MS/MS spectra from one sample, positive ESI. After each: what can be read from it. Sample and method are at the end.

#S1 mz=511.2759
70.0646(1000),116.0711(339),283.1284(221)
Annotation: Likely formula C24H38N4O8 ([M+H]+, ion C24H39N4O8+). Retention time: 10.1 min.
Fragment ions: 283.1284 C13H19N2O5+; 116.0711 C5H10NO2+; 70.0646 C4H8N+

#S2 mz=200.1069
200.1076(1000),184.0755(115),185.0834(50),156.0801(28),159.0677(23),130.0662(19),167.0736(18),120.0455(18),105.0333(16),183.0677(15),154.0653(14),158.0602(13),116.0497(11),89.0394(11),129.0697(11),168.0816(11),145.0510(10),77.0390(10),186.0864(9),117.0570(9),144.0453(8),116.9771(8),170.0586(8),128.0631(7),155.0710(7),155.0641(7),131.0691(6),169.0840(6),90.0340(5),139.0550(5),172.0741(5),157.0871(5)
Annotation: Best formula C13H13NO as [M+H]+; not identified further. Retention time: 9.6 min.
Fragment ions: 200.1076 C13H14NO+ (precursor); 185.0834 C12H11NO+•; 184.0755 C12H10NO+; 168.0816 C12H10N+; 167.0736 C12H9N+•; 159.0677 C10H9NO+•; 158.0602 C10H8NO+; 156.0801 C11H10N+; 154.0653 C11H8N+; 144.0453 C9H6NO+; 139.0550 C11H7+; 130.0662 C9H8N+; 129.0697 C10H9+; 120.0455 C7H6NO+; 116.0497 C8H6N+; 105.0333 C7H5O+; 90.0340 C6H4N+; 89.0394 C7H5+; 77.0390 C6H5+

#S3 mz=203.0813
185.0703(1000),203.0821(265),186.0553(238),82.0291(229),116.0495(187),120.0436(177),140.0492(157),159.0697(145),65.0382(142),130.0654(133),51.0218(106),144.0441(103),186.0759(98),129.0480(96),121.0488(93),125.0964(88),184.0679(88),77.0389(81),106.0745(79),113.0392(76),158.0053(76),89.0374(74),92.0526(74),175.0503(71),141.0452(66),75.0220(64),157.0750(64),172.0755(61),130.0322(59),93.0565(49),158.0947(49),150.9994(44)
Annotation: Likely formula C11H10N2O2 ([M+H]+, ion C11H11N2O2+). Retention time: 9.9 min.
Fragment ions: 203.0821 C11H11N2O2+ (precursor); 186.0553 C11H8NO2+; 185.0703 C11H9N2O+; 175.0503 C9H7N2O2+; 144.0441 C9H6NO+; 141.0452 C9H5N2+; 140.0492 C10H6N+; 130.0654 C9H8N+; 120.0436 C7H6NO+; 116.0495 C8H6N+; 113.0392 C9H5+; 82.0291 C4H4NO+; 77.0389 C6H5+; 65.0382 C5H5+
Possible structures for C11H10N2O2 [M+H]+ (probability): Vasicinone, O=c1c2ccccc2nc2n1CCC2O (31%); something else (69%)

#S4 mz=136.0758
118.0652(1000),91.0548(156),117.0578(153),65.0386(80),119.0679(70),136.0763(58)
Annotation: The ion is C8H10NO+. Likely class: Organooxygen compounds. Retention time: 9.6 min.
Fragment ions: 136.0763 C8H10NO+ (precursor); 118.0652 C8H8N+; 117.0578 C8H7N+•; 91.0548 C7H7+; 65.0386 C5H5+

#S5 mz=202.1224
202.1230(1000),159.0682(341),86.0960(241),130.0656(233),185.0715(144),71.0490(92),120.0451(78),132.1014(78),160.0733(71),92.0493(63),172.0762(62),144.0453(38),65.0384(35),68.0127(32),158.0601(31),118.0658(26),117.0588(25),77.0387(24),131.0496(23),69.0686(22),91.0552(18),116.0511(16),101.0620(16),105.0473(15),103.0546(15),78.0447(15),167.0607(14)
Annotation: Likely formula C13H15NO ([M+H]+, ion C13H16NO+). Likely class: Quinolines and derivatives. Retention time: 9.7 min.
Fragment ions: 202.1230 C13H16NO+ (precursor); 172.0762 C11H10NO+; 159.0682 C10H9NO+•; 158.0601 C10H8NO+; 144.0453 C9H6NO+; 131.0496 C9H7O+; 130.0656 C9H8N+; 120.0451 C7H6NO+; 118.0658 C8H8N+; 103.0546 C8H7+; 92.0493 C6H6N+; 91.0552 C7H7+; 86.0960 C5H12N+; 77.0387 C6H5+; 71.0490 C4H7O+; 68.0127 C3H2NO+; 65.0384 C5H5+
Possible structures for C13H15NO [M+H]+ (probability): 2-butyl-1H-quinolin-4-one, CCCCc1cc(=O)c2ccccc2[nH]1 (38%); 2-(2-methylpropyl)-1H-quinolin-4-one, CC(C)Cc1cc(=O)c2ccccc2[nH]1 (16%); something else (46%)

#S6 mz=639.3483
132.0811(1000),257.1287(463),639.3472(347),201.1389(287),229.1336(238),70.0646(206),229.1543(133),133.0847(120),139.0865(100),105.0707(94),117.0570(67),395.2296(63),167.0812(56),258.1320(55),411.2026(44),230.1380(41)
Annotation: Likely formula C33H46N6O7 ([M+H]+, ion C33H47N6O7+). Retention time: 9.6 min.
Fragment ions: 639.3472 C33H47N6O7+ (precursor); 411.2026 C22H27N4O4+; 395.2296 C19H31N4O5+; 257.1287 C15H17N2O2+; 229.1543 C11H21N2O3+; 229.1336 C14H17N2O+; 201.1389 C13H17N2+; 167.0812 C8H11N2O2+; 139.0865 C7H11N2O+; 132.0811 C9H10N+; 105.0707 C8H9+; 70.0646 C4H8N+

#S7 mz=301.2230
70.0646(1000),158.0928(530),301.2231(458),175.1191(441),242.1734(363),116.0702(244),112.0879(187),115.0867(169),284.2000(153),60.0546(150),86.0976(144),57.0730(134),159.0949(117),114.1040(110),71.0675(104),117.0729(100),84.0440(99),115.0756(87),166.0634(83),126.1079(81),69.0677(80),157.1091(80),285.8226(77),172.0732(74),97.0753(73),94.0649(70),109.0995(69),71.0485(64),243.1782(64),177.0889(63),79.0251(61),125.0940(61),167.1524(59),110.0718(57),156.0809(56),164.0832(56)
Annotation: Likely formula C14H28N4O3 ([M+H]+, ion C14H29N4O3+). Likely class: Carboxylic acids and derivatives. Retention time: 9.4 min.
Fragment ions: 301.2231 C14H29N4O3+ (precursor); 175.1191 C6H15N4O2+; 158.0928 C6H12N3O2+; 157.1091 C6H13N4O+; 156.0809 C11H10N+; 116.0702 C5H10NO2+; 115.0867 C5H11N2O+; 115.0756 C6H11O2+; 112.0879 C5H10N3+; 110.0718 C5H8N3+; 97.0753 C5H9N2+; 94.0649 C6H8N+; 84.0440 C4H6NO+; 71.0485 C4H7O+; 70.0646 C4H8N+
Possible structures for C14H28N4O3 [M+H]+ (probability): 5-(diaminomethylideneamino)-2-(octanoylamino)pentanoic acid, CCCCCCCC(=O)NC(CCCNC(=N)N)C(=O)O (in silico) (12%); something else (88%)

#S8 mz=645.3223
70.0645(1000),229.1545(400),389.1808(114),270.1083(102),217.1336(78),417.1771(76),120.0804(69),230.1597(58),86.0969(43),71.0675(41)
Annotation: Likely formula C31H44N6O9 ([M+H]+, ion C31H45N6O9+). Likely class: Polypeptides. Retention time: 9.5 min.
Fragment ions: 417.1771 C20H25N4O6+; 389.1808 C18H29O9+; 270.1083 C11H16N3O5+; 229.1545 C11H21N2O3+; 217.1336 C13H17N2O+; 120.0804 C8H10N+; 86.0969 C5H12N+; 70.0645 C4H8N+

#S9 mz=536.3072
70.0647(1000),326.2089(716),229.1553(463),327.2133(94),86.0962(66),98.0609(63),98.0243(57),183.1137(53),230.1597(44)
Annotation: Likely formula C26H41N5O7 ([M+H]+, ion C26H42N5O7+). Likely class: Polypeptides. Retention time: 10.1 min.
Fragment ions: 326.2089 C16H28N3O4+; 229.1553 C11H21N2O3+; 183.1137 C9H15N2O2+; 98.0609 C5H8NO+; 98.0243 C4H4NO2+; 86.0962 C5H12N+; 70.0647 C4H8N+
Possible structures for C26H41N5O7 [M+H]+ (probability): CC(C)CC(NC(=O)C1CCCN1C(=O)C1CCCN1C(=O)C(NC(=O)C1CCC(=O)N1)C(C)C)C(=O)O (in silico) (8%); CCC(C)C(NC(=O)C1CCCN1C(=O)C1CCCN1C(=O)C(NC(=O)C1CCC(=O)N1)C(C)C)C(=O)O (in silico) (5%); something else (87%)

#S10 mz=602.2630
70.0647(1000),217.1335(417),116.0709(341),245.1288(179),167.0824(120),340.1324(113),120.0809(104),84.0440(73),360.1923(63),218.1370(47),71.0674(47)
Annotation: Likely formula C29H39N5O7S ([M+H]+, ion C29H40N5O7S+). Likely class: Polypeptides. Retention time: 10.1 min.
Fragment ions: 340.1324 C15H22N3O4S+; 245.1288 C14H17N2O2+; 217.1335 C13H17N2O+; 167.0824 C8H11N2O2+; 120.0809 C8H10N+; 116.0709 C5H10NO2+; 84.0440 C4H6NO+; 70.0647 C4H8N+
Possible structures for C29H39N5O7S [M+H]+ (probability): CSCCC(NC(=O)C1CCC(=O)N1)C(=O)N1CCCC1C(=O)NC(Cc1ccccc1)C(=O)N1CCCC1C(=O)O (in silico) (21%); something else (79%)

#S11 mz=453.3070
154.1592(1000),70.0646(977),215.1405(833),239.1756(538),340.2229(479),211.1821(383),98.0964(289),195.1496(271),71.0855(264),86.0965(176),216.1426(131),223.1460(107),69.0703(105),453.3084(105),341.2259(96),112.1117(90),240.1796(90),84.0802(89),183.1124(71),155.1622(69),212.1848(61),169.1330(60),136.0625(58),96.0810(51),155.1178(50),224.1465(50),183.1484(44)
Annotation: Likely formula C23H40N4O5 ([M+H]+, ion C23H41N4O5+). Retention time: 9.4 min.
Fragment ions: 453.3084 C23H41N4O5+ (precursor); 340.2229 C17H30N3O4+; 239.1756 C13H23N2O2+; 195.1496 C11H19N2O+; 183.1124 C9H15N2O2+; 169.1330 C9H17N2O+; 155.1178 C8H15N2O+; 154.1592 C10H20N+; 112.1117 C7H14N+; 98.0964 C6H12N+; 96.0810 C6H10N+; 86.0965 C5H12N+; 84.0802 C5H10N+; 71.0855 C5H11+; 70.0646 C4H8N+; 69.0703 C5H9+

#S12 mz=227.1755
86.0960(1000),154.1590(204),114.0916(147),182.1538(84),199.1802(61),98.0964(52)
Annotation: The ion is C12H23N2O2+. Likely class: Carboxylic acids and derivatives. Retention time: 9.8 min.
Fragment ions: 199.1802 C11H23N2O+; 182.1538 C11H20NO+; 154.1590 C10H20N+; 114.0916 C6H12NO+; 98.0964 C6H12N+; 86.0960 C5H12N+

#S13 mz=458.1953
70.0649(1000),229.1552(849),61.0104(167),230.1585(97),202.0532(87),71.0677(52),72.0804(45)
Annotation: The ion is C20H32N3O7S+. Likely class: Carboxylic acids and derivatives. Retention time: 9.8 min.
Fragment ions: 229.1552 C11H21N2O3+; 202.0532 C8H12NO3S+; 72.0804 C4H10N+; 70.0649 C4H8N+; 61.0104 C2H5S+

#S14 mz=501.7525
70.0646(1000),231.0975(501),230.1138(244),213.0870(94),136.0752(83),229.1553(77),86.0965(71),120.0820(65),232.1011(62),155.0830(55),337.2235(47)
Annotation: Unassigned. Retention time: 9.5 min.

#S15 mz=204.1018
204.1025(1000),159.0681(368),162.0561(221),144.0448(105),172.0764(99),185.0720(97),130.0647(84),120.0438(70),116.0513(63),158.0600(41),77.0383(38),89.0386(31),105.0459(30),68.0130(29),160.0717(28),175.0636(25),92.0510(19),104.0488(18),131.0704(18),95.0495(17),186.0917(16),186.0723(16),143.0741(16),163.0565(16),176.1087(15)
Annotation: Likely formula C12H13NO2 ([M+H]+, ion C12H14NO2+). Likely class: Quinolines and derivatives. Retention time: 9.4 min.
Fragment ions: 204.1025 C12H14NO2+ (precursor); 186.0917 C12H12NO+; 172.0764 C11H10NO+; 162.0561 C9H8NO2+; 159.0681 C10H9NO+•; 158.0600 C10H8NO+; 144.0448 C9H6NO+; 130.0647 C9H8N+; 120.0438 C7H6NO+; 104.0488 C7H6N+; 95.0495 C6H7O+; 89.0386 C7H5+; 77.0383 C6H5+; 68.0130 C3H2NO+
Possible structures for C12H13NO2 [M+H]+ (probability): 1-hydroxy-2-propylquinolin-4-one, CCCc1cc(=O)c2ccccc2n1O (26%); something else (74%)

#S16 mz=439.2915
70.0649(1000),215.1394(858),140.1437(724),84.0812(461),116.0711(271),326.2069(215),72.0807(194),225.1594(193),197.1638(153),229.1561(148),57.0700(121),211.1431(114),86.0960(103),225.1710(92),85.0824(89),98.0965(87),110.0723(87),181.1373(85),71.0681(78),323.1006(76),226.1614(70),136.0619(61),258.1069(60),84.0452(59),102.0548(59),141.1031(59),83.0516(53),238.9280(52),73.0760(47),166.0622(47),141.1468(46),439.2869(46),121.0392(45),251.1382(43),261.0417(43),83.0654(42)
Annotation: Likely formula C22H38N4O5 ([M+H]+, ion C22H39N4O5+). Retention time: 9.5 min.
Fragment ions: 439.2869 C22H39N4O5+ (precursor); 326.2069 C16H28N3O4+; 225.1710 C11H21N4O+; 225.1594 C12H21N2O2+; 215.1394 C10H19N2O3+; 166.0622 C7H8N3O2+; 141.1031 C7H13N2O+; 140.1437 C9H18N+; 121.0392 C6H5N2O+; 116.0711 C5H10NO2+; 110.0723 C5H8N3+; 102.0548 C4H8NO2+; 98.0965 C6H12N+; 86.0960 C5H12N+; 84.0812 C5H10N+; 84.0452 C4H6NO+; 73.0760 C3H9N2+; 72.0807 C4H10N+; 70.0649 C4H8N+; 57.0700 C4H9+

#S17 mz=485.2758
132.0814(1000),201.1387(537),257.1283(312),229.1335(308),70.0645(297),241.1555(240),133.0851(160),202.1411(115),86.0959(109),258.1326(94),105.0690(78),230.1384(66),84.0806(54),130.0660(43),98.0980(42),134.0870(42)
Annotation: The ion is C26H37N4O5+. Retention time: 9.7 min.
Fragment ions: 257.1283 C15H17N2O2+; 241.1555 C12H21N2O3+; 229.1335 C14H17N2O+; 201.1387 C13H17N2+; 132.0814 C9H10N+; 130.0660 C9H8N+; 86.0959 C5H12N+; 84.0806 C5H10N+; 70.0645 C4H8N+

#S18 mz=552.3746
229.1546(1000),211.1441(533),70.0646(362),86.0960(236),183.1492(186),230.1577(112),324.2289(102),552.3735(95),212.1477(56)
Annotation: Likely formula C28H49N5O6 ([M+H]+, ion C28H50N5O6+). Likely class: Carboxylic acids and derivatives. Retention time: 10.0 min.
Fragment ions: 552.3735 C28H50N5O6+ (precursor); 324.2289 C17H30N3O3+; 229.1546 C11H21N2O3+; 211.1441 C11H19N2O2+; 183.1492 C10H19N2O+; 86.0960 C5H12N+; 70.0646 C4H8N+
Possible structures for C28H49N5O6 [M+H]+ (probability): CC(C)CC(N)C(=O)N1CCCC1C(=O)NC(CC(C)C)C(=O)N1CCCC1C(=O)NC(CC(C)C)C(=O)O (33%); CCC(C)C(N)C(=O)N1CCCC1C(=O)NC(C(=O)N1CCCC1C(=O)NC(C(=O)O)C(C)CC)C(C)CC (in silico) (10%); something else (57%)

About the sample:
Species: Pseudomonas aeruginosa
Acquired on: timsTOF Pro
Extract: methanol
Method: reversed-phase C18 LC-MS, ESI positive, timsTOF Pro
Time: grown to OD600 about 2
Medium: LB medium
Strain: isolate MHH17704
Material: bacterial cell pellet
Dataset: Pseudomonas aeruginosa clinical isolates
